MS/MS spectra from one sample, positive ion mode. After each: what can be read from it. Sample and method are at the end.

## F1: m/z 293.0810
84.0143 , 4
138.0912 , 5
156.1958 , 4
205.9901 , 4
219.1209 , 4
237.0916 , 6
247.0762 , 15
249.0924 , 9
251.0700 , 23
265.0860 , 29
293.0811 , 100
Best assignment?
The ion is C18H13O4+. tR 3.0 min.
Assigned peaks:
237.0916 C16H13O2+ (loss of C2O2)
247.0762 C17H11O2+ (loss of CH2O2)
251.0700 C16H11O3+ (loss of C2H2O)
265.0860 C17H13O3+ (loss of CO)
293.0811 precursor

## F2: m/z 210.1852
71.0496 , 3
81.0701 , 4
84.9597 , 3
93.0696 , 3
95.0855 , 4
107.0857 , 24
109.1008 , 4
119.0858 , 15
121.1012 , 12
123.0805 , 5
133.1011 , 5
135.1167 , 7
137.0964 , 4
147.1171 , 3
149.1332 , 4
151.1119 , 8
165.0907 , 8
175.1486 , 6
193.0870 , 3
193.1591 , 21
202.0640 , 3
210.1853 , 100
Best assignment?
The ion is C13H24NO+. tR 3.1 min.
Assigned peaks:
71.0496 C4H7O+
81.0701 C6H9+
93.0696 C7H9+
95.0855 C7H11+
107.0857 C8H11+
109.1008 C8H13+
121.1012 C9H13+ (loss of C4H11NO)
123.0805 C8H11O+ (loss of C5H13N)
133.1011 C10H13+ (loss of C3H11NO)
135.1167 C10H15+ (loss of C3H9NO)
137.0964 C9H13O+ (loss of C4H11N)
147.1171 C11H15+ (loss of C2H9NO)
149.1332 C11H17+ (loss of C2H7NO)
151.1119 C10H15O+ (loss of C3H9N)
175.1486 C13H19+ (loss of H2O + NH3)
193.1591 C13H21O+ (loss of NH3)
210.1853 precursor

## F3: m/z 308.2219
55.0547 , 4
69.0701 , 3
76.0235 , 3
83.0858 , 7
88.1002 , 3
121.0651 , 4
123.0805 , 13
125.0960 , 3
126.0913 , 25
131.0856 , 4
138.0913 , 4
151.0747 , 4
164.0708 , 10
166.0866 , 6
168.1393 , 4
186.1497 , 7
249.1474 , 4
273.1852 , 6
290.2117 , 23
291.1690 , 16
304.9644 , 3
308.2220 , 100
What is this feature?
The ion is C18H30NO3+. tR 3.1 min.
Assigned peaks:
55.0547 C4H7+
69.0701 C5H9+
83.0858 C6H11+
121.0651 C8H9O+
123.0805 C8H11O+
125.0960 C8H13O+
126.0913 C7H12NO+
131.0856 C10H11+
138.0913 C8H12NO+
151.0747 C9H11O2+
164.0708 C9H10NO2+
166.0866 C9H12NO2+
168.1393 C10H18NO+
186.1497 C10H20NO2+
273.1852 C18H25O2+ (loss of H2O + NH3)
290.2117 C18H28NO2+ (loss of H2O)
308.2220 precursor

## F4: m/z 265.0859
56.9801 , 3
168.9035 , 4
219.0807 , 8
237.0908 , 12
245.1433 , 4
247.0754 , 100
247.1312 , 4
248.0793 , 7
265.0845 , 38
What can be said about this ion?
C17H13O3+; most likely C17H12O3 as [M+H]+. No structure assigned. tR 3.1 min.
Assigned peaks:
219.0807 C16H11O+ (loss of CH2O2)
237.0908 C16H13O2+ (loss of CO)
247.0754 C17H11O2+ (loss of H2O)
265.0845 precursor

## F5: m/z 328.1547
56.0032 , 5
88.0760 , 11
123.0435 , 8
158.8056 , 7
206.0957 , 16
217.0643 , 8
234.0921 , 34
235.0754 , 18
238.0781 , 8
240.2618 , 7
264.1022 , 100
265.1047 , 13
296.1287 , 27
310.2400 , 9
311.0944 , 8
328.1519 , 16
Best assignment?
C19H22NO4+; most likely C19H21NO4 as [M+H]+. No structure assigned. tR 3.1 min.
Candidates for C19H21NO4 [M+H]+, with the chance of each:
44% COC1C=CC2=CCN3CC(OC)c4cc5c(cc4C23C1)OCO5
56% other
Assigned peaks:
88.0760 C4H10NO+
123.0435 C7H7O2+
206.0957 C15H12N+
217.0643 C16H9O+
234.0921 C16H12NO+ (loss of C3H10O3)
235.0754 C16H11O2+ (loss of C3H11NO2)
264.1022 C17H14NO2+ (loss of C2H8O2)
296.1287 C18H18NO3+ (loss of CH4O)
328.1519 precursor

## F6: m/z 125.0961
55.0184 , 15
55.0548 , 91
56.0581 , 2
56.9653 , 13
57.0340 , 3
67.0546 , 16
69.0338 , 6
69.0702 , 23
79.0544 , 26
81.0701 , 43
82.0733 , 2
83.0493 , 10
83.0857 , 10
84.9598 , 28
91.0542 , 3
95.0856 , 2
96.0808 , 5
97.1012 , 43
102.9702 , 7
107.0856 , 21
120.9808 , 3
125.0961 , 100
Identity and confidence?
The ion is C8H13O+. tR 3.2 min.
Assigned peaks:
55.0184 C3H3O+ (loss of C5H10)
55.0548 C4H7+ (loss of C4H6O)
67.0546 C5H7+ (loss of C3H6O)
69.0338 C4H5O+ (loss of C4H8)
69.0702 C5H9+ (loss of C3H4O)
79.0544 C6H7+ (loss of C2H6O)
81.0701 C6H9+ (loss of C2H4O)
83.0493 C5H7O+ (loss of C3H6)
83.0857 C6H11+ (loss of C2H2O)
97.1012 C7H13+ (loss of CO)
107.0856 C8H11+ (loss of H2O)
125.0961 precursor

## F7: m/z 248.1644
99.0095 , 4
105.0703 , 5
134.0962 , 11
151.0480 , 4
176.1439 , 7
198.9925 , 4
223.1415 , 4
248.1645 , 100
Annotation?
The ion is C15H22NO2+. tR 3.3 min.
Candidates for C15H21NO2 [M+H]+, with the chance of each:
20% 8-(2-phenylethyl)-1,4-dioxa-8-azaspiro[4.5]decane, c1ccc(CCN2CCC3(CC2)OCCO3)cc1
80% other
Assigned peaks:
105.0703 C8H9+
134.0962 C9H12N+
176.1439 C12H18N+ (loss of C3H4O2)
248.1645 precursor

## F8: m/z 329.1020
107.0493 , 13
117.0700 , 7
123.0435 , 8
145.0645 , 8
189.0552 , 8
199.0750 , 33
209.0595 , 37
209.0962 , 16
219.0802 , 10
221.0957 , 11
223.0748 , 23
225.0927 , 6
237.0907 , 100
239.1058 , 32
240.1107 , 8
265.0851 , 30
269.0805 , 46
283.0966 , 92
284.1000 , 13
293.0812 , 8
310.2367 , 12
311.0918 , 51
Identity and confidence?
C18H17O6+; most likely C18H16O6 as [M+H]+. No structure assigned. tR 3.3 min.
Assigned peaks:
107.0493 C7H7O+
117.0700 C9H9+
123.0435 C7H7O2+
145.0645 C10H9O+
189.0552 C11H9O3+
199.0750 C13H11O2+
209.0595 C14H9O2+
209.0962 C15H13O+
219.0802 C16H11O+
221.0957 C16H13O+
223.0748 C15H11O2+
237.0907 C16H13O2+ (loss of C2H4O4)
265.0851 C17H13O3+ (loss of CH2O2 + H2O)
269.0805 C16H13O4+ (loss of C2H4O2)
283.0966 C17H15O4+ (loss of CH2O2)
293.0812 C18H13O4+ (loss of 2 H2O)
311.0918 C18H15O5+ (loss of H2O)

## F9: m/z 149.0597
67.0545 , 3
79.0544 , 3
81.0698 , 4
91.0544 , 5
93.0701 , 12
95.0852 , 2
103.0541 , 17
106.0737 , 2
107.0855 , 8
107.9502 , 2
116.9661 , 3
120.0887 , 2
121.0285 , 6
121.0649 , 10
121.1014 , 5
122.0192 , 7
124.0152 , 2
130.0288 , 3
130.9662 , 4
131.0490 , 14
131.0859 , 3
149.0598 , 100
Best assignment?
The ion is C9H9O2+. tR 3.3 min.
Assigned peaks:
67.0545 C5H7+ (loss of C4H2O2)
79.0544 C6H7+ (loss of C3H2O2)
91.0544 C7H7+ (loss of C2H2O2)
93.0701 C7H9+ (loss of C2O2)
103.0541 C8H7+ (loss of CH2O2)
121.0285 C7H5O2+ (loss of C2H4)
121.0649 C8H9O+ (loss of CO)
131.0490 C9H7O+ (loss of H2O)
149.0598 precursor

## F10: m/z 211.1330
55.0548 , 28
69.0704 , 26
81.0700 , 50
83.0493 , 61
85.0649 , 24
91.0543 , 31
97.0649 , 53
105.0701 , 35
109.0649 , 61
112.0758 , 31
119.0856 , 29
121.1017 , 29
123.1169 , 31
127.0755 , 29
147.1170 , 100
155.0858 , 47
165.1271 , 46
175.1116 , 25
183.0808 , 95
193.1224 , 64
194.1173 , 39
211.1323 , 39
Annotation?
The ion is C12H19O3+. tR 3.3 min.
Assigned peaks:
55.0548 C4H7+
69.0704 C5H9+
81.0700 C6H9+
83.0493 C5H7O+
85.0649 C5H9O+
91.0543 C7H7+
97.0649 C6H9O+
105.0701 C8H9+
109.0649 C7H9O+
119.0856 C9H11+ (loss of C3H8O3)
121.1017 C9H13+ (loss of C3H6O3)
123.1169 C9H15+ (loss of C3H4O3)
127.0755 C7H11O2+ (loss of C5H8O)
147.1170 C11H15+ (loss of CH2O2 + H2O)
165.1271 C11H17O+ (loss of CH2O2)
175.1116 C12H15O+ (loss of 2 H2O)
193.1224 C12H17O2+ (loss of H2O)
211.1323 precursor

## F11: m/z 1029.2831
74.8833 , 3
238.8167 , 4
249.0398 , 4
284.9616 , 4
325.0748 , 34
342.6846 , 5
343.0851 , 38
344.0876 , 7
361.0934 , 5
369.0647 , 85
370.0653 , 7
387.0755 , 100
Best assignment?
Unassigned. tR 3.4 min.

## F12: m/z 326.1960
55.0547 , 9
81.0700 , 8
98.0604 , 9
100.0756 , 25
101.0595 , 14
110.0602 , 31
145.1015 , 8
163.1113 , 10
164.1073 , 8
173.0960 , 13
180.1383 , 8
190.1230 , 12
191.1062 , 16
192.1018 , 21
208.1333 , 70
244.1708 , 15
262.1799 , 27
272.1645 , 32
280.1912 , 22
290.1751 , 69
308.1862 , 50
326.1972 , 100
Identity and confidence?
The ion is C17H28NO5+. tR 3.4 min.
Assigned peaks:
55.0547 C4H7+
81.0700 C6H9+
98.0604 C5H8NO+
100.0756 C5H10NO+
101.0595 C5H9O2+
110.0602 C6H8NO+
145.1015 C11H13+
163.1113 C11H15O+
164.1073 C10H14NO+
173.0960 C12H13O+
180.1383 C11H18NO+
190.1230 C12H16NO+
191.1062 C12H15O2+
192.1018 C11H14NO2+
208.1333 C12H18NO2+
262.1799 C16H24NO2+ (loss of CH2O2 + H2O)
272.1645 C17H22NO2+ (loss of 3 H2O)
280.1912 C16H26NO3+ (loss of CH2O2)
290.1751 C17H24NO3+ (loss of 2 H2O)
308.1862 C17H26NO4+ (loss of H2O)
326.1972 precursor

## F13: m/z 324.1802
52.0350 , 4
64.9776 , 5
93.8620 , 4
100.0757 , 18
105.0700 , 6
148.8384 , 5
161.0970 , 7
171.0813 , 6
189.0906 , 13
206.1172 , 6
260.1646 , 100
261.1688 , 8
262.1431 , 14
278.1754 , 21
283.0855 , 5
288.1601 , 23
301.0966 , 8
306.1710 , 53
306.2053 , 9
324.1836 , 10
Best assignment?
The ion is C17H26NO5+. tR 3.5 min.
Assigned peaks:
100.0757 C5H10NO+
105.0700 C8H9+
161.0970 C11H13O+
171.0813 C12H11O+
189.0906 C12H13O2+
206.1172 C12H16NO2+
260.1646 C16H22NO2+ (loss of CH2O2 + H2O)
262.1431 C15H20NO3+ (loss of C2H6O2)
278.1754 C16H24NO3+ (loss of CH2O2)
288.1601 C17H22NO3+ (loss of 2 H2O)
306.1710 C17H24NO4+ (loss of H2O)
324.1836 precursor

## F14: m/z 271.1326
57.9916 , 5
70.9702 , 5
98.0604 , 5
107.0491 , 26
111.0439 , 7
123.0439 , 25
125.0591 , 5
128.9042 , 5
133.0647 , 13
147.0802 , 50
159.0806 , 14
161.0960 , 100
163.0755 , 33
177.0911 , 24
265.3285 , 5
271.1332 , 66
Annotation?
The ion is C17H19O3+. tR 3.5 min.
Assigned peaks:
107.0491 C7H7O+
111.0439 C6H7O2+
123.0439 C7H7O2+
125.0591 C7H9O2+
133.0647 C9H9O+
147.0802 C10H11O+
159.0806 C11H11O+
161.0960 C11H13O+
163.0755 C10H11O2+
177.0911 C11H13O2+ (loss of C6H6O)
271.1332 precursor

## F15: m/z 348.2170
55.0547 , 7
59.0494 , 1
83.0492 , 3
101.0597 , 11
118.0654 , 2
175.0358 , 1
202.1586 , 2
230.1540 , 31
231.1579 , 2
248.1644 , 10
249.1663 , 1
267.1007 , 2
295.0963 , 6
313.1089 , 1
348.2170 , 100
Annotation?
Tentative composition C20H30NO4+. tR 3.5 min.
Assigned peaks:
55.0547 C4H7+
83.0492 C5H7O+
101.0597 C5H9O2+
118.0654 C8H8N+
202.1586 C14H20N+
230.1540 C15H20NO+
248.1644 C15H22NO2+
348.2170 precursor

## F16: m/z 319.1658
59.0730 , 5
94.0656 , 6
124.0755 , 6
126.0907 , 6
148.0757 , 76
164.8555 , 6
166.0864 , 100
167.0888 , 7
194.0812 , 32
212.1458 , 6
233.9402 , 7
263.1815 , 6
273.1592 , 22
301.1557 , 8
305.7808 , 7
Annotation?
C17H23N2O4+; most likely C17H22N2O4 as [M+H]+. No structure assigned. tR 3.5 min.
Assigned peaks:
94.0656 C6H8N+
124.0755 C7H10NO+
126.0907 C7H12NO+
148.0757 C9H10NO+
166.0864 C9H12NO2+
194.0812 C10H12NO3+
273.1592 C16H21N2O2+ (loss of CH2O2)
301.1557 C17H21N2O3+ (loss of H2O)

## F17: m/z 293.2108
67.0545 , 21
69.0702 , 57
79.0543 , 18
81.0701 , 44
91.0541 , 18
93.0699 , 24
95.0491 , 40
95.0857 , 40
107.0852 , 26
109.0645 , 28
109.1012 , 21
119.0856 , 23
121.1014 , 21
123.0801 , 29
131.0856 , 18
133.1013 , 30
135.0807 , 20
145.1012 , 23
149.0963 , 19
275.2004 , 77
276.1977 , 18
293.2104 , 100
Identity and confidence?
The ion is C18H29O3+. tR 3.6 min.
Assigned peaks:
67.0545 C5H7+
69.0702 C5H9+
79.0543 C6H7+
81.0701 C6H9+
91.0541 C7H7+
93.0699 C7H9+
95.0491 C6H7O+
95.0857 C7H11+
107.0852 C8H11+
109.0645 C7H9O+
109.1012 C8H13+
119.0856 C9H11+
121.1014 C9H13+
123.0801 C8H11O+
131.0856 C10H11+
133.1013 C10H13+
135.0807 C9H11O+
145.1012 C11H13+
149.0963 C10H13O+
275.2004 C18H27O2+ (loss of H2O)
293.2104 precursor

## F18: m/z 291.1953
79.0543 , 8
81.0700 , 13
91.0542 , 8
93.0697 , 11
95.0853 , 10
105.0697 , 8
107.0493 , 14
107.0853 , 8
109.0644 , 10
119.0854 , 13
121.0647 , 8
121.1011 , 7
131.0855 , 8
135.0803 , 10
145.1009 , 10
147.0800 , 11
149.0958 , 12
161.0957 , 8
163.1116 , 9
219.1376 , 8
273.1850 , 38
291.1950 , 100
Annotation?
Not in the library, but it fragments like 8-[3-oxo-2-[(E)-pent-2-enyl]cyclopenten-1-yl]octanoic acid (CCC=CCC1=C(CCCCCCCC(=O)O)CCC1=O) offset by -2.0157 = -H2. (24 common, 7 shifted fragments) That gives C18H26O3 ([M+H]+). The formula is firmer than the structure. tR 3.6 min.
Assigned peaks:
79.0543 C6H7+
81.0700 C6H9+
91.0542 C7H7+
93.0697 C7H9+
95.0853 C7H11+
105.0697 C8H9+
107.0493 C7H7O+
107.0853 C8H11+
109.0644 C7H9O+
119.0854 C9H11+
121.0647 C8H9O+
121.1011 C9H13+
131.0855 C10H11+
135.0803 C9H11O+
145.1009 C11H13+
147.0800 C10H11O+
149.0958 C10H13O+
161.0957 C11H13O+
163.1116 C11H15O+
219.1376 C14H19O2+ (loss of C4H8O)
273.1850 C18H25O2+ (loss of H2O)
291.1950 precursor

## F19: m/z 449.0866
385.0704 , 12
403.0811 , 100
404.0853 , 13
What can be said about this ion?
C24H17O9+; most likely C24H16O9 as [M+H]+. No structure assigned. tR 3.8 min.
Candidates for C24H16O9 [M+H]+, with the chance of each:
4% CC(C(=O)O)c1c(O)cc2c(c1C(=O)O)C1(OC(=O)c3ccccc31)c1ccc(O)cc1O2
4% 11-O-Demethyl-6-deoxypradinone I, Cc1cc2c(c(O)c1C(=O)O)-c1c(cc3c(c1O)C(=O)c1cc(O)cc(O)c1C3=O)CC2O
4% CC(C(=O)O)c1ccc2c(c1C(=O)O)C(=O)OC21c2ccc(O)cc2Oc2cc(O)ccc21
88% other
Assigned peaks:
385.0704 C23H13O6+ (loss of CH2O2 + H2O)
403.0811 C23H15O7+ (loss of CH2O2)

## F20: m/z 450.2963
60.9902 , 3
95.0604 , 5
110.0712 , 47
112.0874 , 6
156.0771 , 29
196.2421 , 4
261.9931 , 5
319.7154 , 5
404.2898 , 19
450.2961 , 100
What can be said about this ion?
C24H40N3O5+; most likely C24H39N3O5 as [M+H]+. No structure assigned. Class: Carboxylic acids and derivatives. tR 3.9 min.
Assigned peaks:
95.0604 C5H7N2+
110.0712 C5H8N3+
112.0874 C5H10N3+
156.0771 C6H10N3O2+
404.2898 C23H38N3O3+ (loss of CH2O2)
450.2961 precursor

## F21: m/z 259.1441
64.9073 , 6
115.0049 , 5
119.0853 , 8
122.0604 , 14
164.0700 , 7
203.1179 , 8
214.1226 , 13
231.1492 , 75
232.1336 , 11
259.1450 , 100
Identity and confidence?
The ion is C15H19N2O2+. tR 3.9 min.
Assigned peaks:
119.0853 C9H11+
122.0604 C7H8NO+
164.0700 C9H10NO2+ (loss of C6H9N)
203.1179 C12H15N2O+ (loss of C3H4O)
214.1226 C14H16NO+ (loss of CH3NO)
231.1492 C14H19N2O+ (loss of CO)
232.1336 C14H18NO2+ (loss of HCN)
259.1450 precursor

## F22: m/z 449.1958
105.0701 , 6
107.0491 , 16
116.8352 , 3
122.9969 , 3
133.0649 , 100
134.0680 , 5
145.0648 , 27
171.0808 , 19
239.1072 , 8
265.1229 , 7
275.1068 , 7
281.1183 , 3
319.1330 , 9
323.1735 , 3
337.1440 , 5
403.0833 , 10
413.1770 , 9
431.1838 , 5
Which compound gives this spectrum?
C27H29O6+; most likely C27H28O6 as [M+H]+. No structure assigned. tR 4.1 min.
Assigned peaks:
105.0701 C8H9+
107.0491 C7H7O+
133.0649 C9H9O+
145.0648 C10H9O+
171.0808 C12H11O+
239.1072 C16H15O2+
265.1229 C18H17O2+
275.1068 C19H15O2+
319.1330 C21H19O3+
337.1440 C21H21O4+

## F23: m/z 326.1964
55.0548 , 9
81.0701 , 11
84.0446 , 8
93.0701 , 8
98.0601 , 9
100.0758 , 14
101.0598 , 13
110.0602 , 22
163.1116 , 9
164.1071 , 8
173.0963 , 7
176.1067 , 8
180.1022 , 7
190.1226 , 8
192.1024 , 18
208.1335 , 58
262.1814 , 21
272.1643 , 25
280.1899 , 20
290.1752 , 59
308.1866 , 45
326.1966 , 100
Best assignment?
The ion is C17H28NO5+. tR 4.1 min.
Assigned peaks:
55.0548 C4H7+
81.0701 C6H9+
84.0446 C4H6NO+
93.0701 C7H9+
98.0601 C5H8NO+
100.0758 C5H10NO+
101.0598 C5H9O2+
110.0602 C6H8NO+
163.1116 C11H15O+
164.1071 C10H14NO+
173.0963 C12H13O+
176.1067 C11H14NO+
180.1022 C10H14NO2+
190.1226 C12H16NO+
192.1024 C11H14NO2+
208.1335 C12H18NO2+
272.1643 C17H22NO2+ (loss of 3 H2O)
280.1899 C16H26NO3+ (loss of CH2O2)
290.1752 C17H24NO3+ (loss of 2 H2O)
308.1866 C17H26NO4+ (loss of H2O)
326.1966 precursor

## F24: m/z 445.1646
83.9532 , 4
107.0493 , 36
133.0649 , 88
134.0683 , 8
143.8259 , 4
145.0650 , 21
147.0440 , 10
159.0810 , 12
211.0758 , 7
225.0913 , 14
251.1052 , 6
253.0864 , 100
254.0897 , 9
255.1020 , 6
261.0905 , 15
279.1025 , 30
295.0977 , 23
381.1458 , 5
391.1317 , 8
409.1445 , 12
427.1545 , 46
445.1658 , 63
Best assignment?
C27H25O6+; most likely C27H24O6 as [M+H]+. No structure assigned. tR 4.2 min.
Assigned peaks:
107.0493 C7H7O+
133.0649 C9H9O+
145.0650 C10H9O+
147.0440 C9H7O2+
159.0810 C11H11O+
211.0758 C14H11O2+
225.0913 C15H13O2+
253.0864 C16H13O3+
255.1020 C16H15O3+
261.0905 C18H13O2+
279.1025 C18H15O3+
409.1445 C27H21O4+ (loss of 2 H2O)
427.1545 C27H23O5+ (loss of H2O)
445.1658 precursor

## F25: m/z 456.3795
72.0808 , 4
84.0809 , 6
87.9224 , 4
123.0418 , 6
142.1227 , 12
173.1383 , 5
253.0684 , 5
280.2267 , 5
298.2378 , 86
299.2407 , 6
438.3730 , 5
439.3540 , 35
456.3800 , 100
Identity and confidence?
C25H50N3O4+; most likely C25H49N3O4 as [M+H]+. No structure assigned. Class: Fatty Acyls. tR 4.3 min.
Assigned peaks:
72.0808 C4H10N+
84.0809 C5H10N+
142.1227 C8H16NO+
280.2267 C17H30NO2+
298.2378 C17H32NO3+
439.3540 C25H47N2O4+ (loss of NH3)
456.3800 precursor

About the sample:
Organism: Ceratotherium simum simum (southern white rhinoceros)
Mass spectrometer: Q Exactive
Study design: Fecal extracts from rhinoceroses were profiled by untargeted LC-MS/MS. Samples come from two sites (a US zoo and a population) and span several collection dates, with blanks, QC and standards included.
Setting: zoo
Latitude and longitude as deposited: 32.88 N, 117.23 W
Material: feces
Method: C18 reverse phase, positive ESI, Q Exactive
Sex: female
Extract: methanol-water (1:1)
Health: healthy
Project: SD Zoo - Rhino fecal samples 2019
Keywords: Rhino, fecal
